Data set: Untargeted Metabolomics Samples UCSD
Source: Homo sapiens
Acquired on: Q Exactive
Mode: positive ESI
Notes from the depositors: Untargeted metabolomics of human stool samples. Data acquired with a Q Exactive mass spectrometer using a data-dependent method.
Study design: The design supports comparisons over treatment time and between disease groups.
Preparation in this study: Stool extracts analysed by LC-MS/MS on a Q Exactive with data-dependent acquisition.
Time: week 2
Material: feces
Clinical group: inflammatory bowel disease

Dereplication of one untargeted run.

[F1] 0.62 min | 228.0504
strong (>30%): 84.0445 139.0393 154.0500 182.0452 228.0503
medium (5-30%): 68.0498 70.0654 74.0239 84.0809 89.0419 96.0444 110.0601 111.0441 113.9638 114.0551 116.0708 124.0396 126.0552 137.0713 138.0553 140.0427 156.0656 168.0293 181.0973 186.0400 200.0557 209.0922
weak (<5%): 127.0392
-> Best ion formula, uncertain: C9H10NO6+.

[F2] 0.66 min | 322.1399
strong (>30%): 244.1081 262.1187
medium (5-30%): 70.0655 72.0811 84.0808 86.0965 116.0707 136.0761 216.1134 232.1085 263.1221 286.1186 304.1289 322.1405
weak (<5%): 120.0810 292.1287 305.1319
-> Ion C15H20N3O5+, likely [M+H]+ of C15H19N3O5; structure open.

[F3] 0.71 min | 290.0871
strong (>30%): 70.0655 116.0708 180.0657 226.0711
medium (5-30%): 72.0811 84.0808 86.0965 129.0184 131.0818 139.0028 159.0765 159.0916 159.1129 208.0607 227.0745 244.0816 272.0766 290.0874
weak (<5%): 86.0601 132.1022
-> Ion formula C11H16NO8+; adduct and structure open. Class: Carboxylic acids and derivatives.

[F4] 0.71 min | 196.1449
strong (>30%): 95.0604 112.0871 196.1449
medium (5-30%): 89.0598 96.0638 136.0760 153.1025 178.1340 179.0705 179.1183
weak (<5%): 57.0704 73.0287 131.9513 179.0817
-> Ion C10H18N3O+, likely [M+H]+ of C10H17N3O; structure open. Class: Fatty Acyls.

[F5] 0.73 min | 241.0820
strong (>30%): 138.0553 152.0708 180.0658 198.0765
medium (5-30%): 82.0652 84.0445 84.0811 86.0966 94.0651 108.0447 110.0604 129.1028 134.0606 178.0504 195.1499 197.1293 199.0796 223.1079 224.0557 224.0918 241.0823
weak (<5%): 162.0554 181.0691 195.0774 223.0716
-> Ion C10H13N2O5+, likely [M+H]+ of C10H12N2O5; structure open.

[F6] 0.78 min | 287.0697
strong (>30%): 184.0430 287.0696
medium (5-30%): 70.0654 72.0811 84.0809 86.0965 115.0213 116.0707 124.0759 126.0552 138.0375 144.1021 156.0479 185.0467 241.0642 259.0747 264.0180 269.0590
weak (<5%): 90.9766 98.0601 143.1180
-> Ion formula C11H15N2O5S+; adduct and structure open.

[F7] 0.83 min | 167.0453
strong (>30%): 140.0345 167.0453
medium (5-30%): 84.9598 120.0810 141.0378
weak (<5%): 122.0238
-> Ion C7H7N2O3+, likely [M+H]+ of C7H6N2O3; structure open.
Ranked candidates for C7H6N2O3 [M+H]+: 6-carbamoylpyridine-2-carboxylic acid, NC(=O)c1cccc(C(=O)O)n1 0.12; 2-carbamoylpyridine-4-carboxylic acid, NC(=O)c1cc(C(=O)O)ccn1 0.08; not listed 0.80

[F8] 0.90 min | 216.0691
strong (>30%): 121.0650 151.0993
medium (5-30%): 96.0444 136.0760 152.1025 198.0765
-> Ion C9H14NO3S+, likely [M+H]+ of C9H13NO3S; structure open.
Ranked candidates for C9H13NO3S [M+H]+: (4-methoxy-3,5-dimethyl-2-pyridinyl)methanesulfinic acid, COc1c(C)cnc(CS(=O)O)c1C 0.11; not listed 0.89

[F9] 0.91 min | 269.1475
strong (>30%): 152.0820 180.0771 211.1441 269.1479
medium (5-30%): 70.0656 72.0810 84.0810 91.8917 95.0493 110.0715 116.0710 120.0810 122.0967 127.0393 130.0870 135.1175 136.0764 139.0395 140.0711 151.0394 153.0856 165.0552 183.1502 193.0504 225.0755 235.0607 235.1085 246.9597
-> Ion C11H22N2NaO4+, likely [M+Na]+ of C11H22N2O4; structure open. Class: Carboxylic acids and derivatives. Another ion of the same compound would help confirm this.

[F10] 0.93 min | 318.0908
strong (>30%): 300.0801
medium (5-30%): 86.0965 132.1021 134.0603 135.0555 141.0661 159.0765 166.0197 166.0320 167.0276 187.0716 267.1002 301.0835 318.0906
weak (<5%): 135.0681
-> Ion C15H16N3O3S+, likely [M+H]+ of C15H15N3O3S; structure open. Class: Benzimidazoles.
Ranked candidates for C15H15N3O3S [M+H]+: Cc1c(CSc2nc3ccc(O)cc3[nH]2)[nH]cc(CO)c1=O (in silico) 0.10; not listed 0.90

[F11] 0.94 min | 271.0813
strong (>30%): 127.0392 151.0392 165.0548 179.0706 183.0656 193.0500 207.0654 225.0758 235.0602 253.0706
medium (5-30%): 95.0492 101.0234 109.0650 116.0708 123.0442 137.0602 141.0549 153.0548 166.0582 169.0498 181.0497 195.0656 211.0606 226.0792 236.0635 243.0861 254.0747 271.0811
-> Ion formula C12H15O7+; adduct and structure open.

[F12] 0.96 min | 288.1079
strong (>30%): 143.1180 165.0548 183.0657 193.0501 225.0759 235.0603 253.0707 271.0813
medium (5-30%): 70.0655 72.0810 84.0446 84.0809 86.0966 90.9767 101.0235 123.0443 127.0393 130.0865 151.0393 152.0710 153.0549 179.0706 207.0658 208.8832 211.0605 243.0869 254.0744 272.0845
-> Ion formula C12H18NO7+; adduct and structure open.

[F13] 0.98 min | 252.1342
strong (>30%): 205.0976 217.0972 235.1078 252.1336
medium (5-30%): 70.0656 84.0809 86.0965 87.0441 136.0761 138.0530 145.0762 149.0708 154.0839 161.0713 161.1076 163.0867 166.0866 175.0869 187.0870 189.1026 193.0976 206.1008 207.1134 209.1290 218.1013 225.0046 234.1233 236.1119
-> Ion formula C12H18N3O3+; adduct and structure open.

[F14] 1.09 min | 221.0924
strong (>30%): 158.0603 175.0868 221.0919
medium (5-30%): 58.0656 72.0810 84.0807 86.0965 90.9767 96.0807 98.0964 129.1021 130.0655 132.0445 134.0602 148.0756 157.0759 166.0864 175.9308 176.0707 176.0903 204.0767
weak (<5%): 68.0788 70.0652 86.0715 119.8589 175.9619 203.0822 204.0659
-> Ion C11H13N2O3+, likely [M+H]+ of C11H12N2O3; structure open.
Ranked candidates for C11H12N2O3 [M+H]+: Oxindolylalanine, NC(CC1C(=O)Nc2ccccc21)C(=O)O 0.40; O=C(O)C1CC2c3ccccc3NOC2N1 0.06; 2-amino-3-(3-hydroxyindol-1-yl)propanoic acid, NC(Cn1cc(O)c2ccccc21)C(=O)O 0.03; not listed 0.51

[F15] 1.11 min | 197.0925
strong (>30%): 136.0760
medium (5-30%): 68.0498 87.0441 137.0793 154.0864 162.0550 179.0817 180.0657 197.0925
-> Ion C9H13N2O3+, likely [M+H]+ of C9H12N2O3; structure open.
Ranked candidates for C9H12N2O3 [M+H]+: NC(=O)c1ccn(CCCC(=O)O)c1 (in silico) 0.10; NC(=O)c1cccn1CCCC(=O)O (in silico) 0.04; not listed 0.86

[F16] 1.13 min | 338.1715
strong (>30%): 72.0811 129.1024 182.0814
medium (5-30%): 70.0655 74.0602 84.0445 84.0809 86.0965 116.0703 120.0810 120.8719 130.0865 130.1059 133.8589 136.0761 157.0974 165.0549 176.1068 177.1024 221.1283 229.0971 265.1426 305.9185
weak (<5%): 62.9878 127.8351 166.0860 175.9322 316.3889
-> Ion C16H24N3O5+, likely [M+H]+ of C16H23N3O5; structure open.
Ranked candidates for C16H23N3O5 [M+H]+: Gly-Val-Tyr, CC(C)C(NC(=O)CN)C(=O)NC(Cc1ccc(O)cc1)C(=O)O 0.19; Val-Gly-Tyr, CC(C)C(N)C(=O)NCC(=O)NC(Cc1ccc(O)cc1)C(=O)O 0.04; not listed 0.77

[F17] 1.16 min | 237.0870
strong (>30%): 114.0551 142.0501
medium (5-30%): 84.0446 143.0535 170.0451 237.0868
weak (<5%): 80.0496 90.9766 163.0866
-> Ion C11H13N2O4+, likely [M+H]+ of C11H12N2O4; structure open.
Ranked candidates for C11H12N2O4 [M+H]+: O=C(CN1C(=O)CCC1C(=O)O)c1ccc[nH]1 (in silico) 0.16; not listed 0.84

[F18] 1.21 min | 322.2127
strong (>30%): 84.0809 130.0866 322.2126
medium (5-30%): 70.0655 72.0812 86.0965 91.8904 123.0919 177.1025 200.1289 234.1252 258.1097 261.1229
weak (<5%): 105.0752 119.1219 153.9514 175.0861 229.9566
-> Best ion formula, uncertain: C17H28N3O3+.

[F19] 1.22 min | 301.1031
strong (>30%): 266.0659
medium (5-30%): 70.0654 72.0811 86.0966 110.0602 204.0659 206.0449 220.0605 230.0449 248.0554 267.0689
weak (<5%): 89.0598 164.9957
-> Ion C12H17N2O7+, likely [M+NH4]+ of C12H13NO7; structure open.
Ranked candidates for C12H13NO7 [M+NH4]+: O=C(O)CCC(Nc1c(O)cccc1C(=O)O)C(=O)O 0.36; O=C(O)CCC(Nc1cc(C(=O)O)ccc1O)C(=O)O 0.28; not listed 0.36

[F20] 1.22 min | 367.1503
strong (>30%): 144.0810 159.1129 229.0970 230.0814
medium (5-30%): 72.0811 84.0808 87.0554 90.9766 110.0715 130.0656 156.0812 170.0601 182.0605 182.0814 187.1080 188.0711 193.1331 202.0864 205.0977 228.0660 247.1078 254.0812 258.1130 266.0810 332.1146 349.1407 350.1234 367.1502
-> Ion C17H23N2O7+, likely [M+H]+ of C17H22N2O7; structure open.
Ranked candidates for C17H22N2O7 [M+H]+: 1-beta-D-Glucopyranosyl-L-tryptophan, NC(Cc1cn(C2OC(CO)C(O)C(O)C2O)c2ccccc12)C(=O)O 0.08; Tryptophan 2-C-mannoside, NC(Cc1c(C2OC(CO)C(O)C(O)C2O)[nH]c2ccccc12)C(=O)O 0.05; not listed 0.87

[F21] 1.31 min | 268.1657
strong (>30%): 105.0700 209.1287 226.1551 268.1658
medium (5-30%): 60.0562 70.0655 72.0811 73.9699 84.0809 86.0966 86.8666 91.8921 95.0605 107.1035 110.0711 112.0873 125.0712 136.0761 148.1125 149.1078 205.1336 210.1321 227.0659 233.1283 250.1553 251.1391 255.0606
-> Ion C13H22N3O3+, likely [M+H]+ of C13H21N3O3; structure open.

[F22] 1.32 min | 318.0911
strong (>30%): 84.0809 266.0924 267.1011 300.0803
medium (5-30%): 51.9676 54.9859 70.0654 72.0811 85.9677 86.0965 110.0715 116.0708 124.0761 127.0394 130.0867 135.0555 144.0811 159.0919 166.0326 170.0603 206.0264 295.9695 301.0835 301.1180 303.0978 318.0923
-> Ion C15H16N3O3S+; neutral C15H15N3O3S, RDBE 10; structure open.
